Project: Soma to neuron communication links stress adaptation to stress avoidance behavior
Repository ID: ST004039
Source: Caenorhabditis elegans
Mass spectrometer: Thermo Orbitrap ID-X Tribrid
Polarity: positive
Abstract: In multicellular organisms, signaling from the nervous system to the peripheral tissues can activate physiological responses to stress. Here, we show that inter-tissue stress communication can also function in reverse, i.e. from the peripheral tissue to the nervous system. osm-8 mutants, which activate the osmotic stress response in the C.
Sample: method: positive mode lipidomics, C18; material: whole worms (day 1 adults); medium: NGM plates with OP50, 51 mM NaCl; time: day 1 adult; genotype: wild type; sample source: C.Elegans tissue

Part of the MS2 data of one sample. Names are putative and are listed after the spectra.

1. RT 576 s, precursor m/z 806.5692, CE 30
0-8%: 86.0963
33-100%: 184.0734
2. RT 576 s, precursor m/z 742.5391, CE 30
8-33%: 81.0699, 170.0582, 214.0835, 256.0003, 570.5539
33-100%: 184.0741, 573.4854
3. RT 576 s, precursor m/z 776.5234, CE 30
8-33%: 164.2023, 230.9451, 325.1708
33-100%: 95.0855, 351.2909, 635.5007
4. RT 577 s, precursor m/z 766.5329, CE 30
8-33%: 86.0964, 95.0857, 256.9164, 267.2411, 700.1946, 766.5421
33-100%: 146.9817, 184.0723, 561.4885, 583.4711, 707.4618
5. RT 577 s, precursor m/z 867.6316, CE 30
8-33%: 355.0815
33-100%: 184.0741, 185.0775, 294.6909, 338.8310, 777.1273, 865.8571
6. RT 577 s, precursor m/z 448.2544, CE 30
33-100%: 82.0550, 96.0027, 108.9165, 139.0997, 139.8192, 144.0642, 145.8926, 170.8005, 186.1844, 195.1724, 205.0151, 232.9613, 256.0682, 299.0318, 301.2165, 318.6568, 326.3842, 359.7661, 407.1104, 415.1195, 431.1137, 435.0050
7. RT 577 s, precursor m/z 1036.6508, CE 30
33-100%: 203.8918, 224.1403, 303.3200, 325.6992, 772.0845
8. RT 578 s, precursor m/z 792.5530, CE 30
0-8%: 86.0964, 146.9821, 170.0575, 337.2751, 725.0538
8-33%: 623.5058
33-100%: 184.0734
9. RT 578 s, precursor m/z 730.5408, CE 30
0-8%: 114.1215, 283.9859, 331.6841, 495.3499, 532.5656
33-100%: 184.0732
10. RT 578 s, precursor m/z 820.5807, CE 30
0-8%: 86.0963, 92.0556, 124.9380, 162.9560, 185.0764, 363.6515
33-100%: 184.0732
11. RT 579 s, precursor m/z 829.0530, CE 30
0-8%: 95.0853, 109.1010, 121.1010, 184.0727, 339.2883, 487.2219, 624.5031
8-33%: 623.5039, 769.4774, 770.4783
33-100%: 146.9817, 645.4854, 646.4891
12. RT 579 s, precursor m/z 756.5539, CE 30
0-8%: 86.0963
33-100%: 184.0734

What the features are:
1 (806.5692): [M+H]+ of PC 38:6, C46H80NO8P.
Annotated peaks: 184.0734 C5H15NO4P+
2 (742.5391): Ion C41H77NO8P+, likely [M+H]+ of C41H76NO8P; structure open. Class: Glycerophospholipids.
Annotated peaks: 573.4854 C37H65O4+; 256.0003 C9H7NO6P+; 214.0835 C6H17NO5P+; 170.0582 C4H13NO4P+; 81.0699 C6H9+
3 (776.5234): Lipid: PE 39:7 (C44H74NO8P, [M+H]+).
Annotated peaks: 351.2909 C25H37N+•; 95.0855 C7H11+
4 (766.5329): Ion C41H78NNaO8P+, likely [M+Na]+ of C41H78NO8P; structure open. Class: Glycerophospholipids.
Annotated peaks: 766.5421 C41H78NNaO8P+ precursor; 707.4618 C38H69NaO8P+ (C3H9N lost); 583.4711 C38H63O4+; 146.9817 C2H5NaO4P+; 95.0857 C7H11+; 86.0964 C5H12N+
5 (867.6316): Unassigned.
6 (448.2544): Unknown.
7 (1036.6508): No annotation.
8 (792.5530): Best ion formula, uncertain: C45H79NO8P+.
Annotated peaks: 184.0734 C5H15NO4P+; 86.0964 C5H12N+
9 (730.5408): Not annotated.
10 (820.5807): Unknown.
11 (829.0530): No confident match or formula.
12 (756.5539): Ion C42H79NO8P+, likely [M+H]+ of C42H78NO8P; structure open. Class: Glycerophospholipids.
Annotated peaks: 184.0734 C5H15NO4P+
